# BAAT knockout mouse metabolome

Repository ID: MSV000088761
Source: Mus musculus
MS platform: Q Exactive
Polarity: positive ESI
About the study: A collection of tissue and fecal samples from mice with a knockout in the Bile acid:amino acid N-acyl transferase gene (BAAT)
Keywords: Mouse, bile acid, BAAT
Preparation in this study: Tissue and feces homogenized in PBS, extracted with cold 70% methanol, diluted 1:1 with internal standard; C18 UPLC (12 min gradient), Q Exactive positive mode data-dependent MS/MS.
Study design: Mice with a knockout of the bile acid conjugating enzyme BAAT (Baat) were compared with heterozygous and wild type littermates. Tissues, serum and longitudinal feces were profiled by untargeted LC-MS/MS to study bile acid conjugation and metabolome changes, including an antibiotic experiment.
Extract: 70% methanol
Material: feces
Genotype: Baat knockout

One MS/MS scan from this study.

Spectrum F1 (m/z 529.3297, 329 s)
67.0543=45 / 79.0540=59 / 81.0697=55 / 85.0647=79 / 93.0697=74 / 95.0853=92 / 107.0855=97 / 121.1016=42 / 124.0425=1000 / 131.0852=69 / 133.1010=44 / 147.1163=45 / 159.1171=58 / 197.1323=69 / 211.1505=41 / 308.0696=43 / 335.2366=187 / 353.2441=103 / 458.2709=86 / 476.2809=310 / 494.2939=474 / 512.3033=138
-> Ion C27H49N2O6S+, likely [M+NH4]+ of C27H45NO6S; structure open. Class: Steroids and steroid derivatives.
Chance of each structure for C27H45NO6S [M+NH4]+: CC(CCC(=O)NCCS(C)(=O)=O)C1CCC2C3C(=O)C(O)C4CC(O)CCC4(C)C3CCC12C (in silico) (0.12) | something else (0.88)
Peaks: 67.0543 C5H7+ | 79.0540 C6H7+ | 81.0697 C6H9+ | 85.0647 C5H9O+ | 93.0697 C7H9+ | 95.0853 C7H11+ | 107.0855 C8H11+ | 121.1016 C9H13+ | 124.0425 C3H10NO2S+ | 131.0852 C10H11+ | 133.1010 C10H13+ | 147.1163 C11H15+ | 159.1171 C12H15+ | 197.1323 C15H17+ | 211.1505 C13H23S+ | 353.2441 C19H33N2O4+ | 458.2709 C27H40NO3S+ (loss of H9NO3) | 476.2809 C27H42NO4S+ (loss of 2 H2O + NH3) | 494.2939 C27H44NO5S+ (loss of H2O + NH3) | 512.3033 C27H46NO6S+ (loss of NH3)
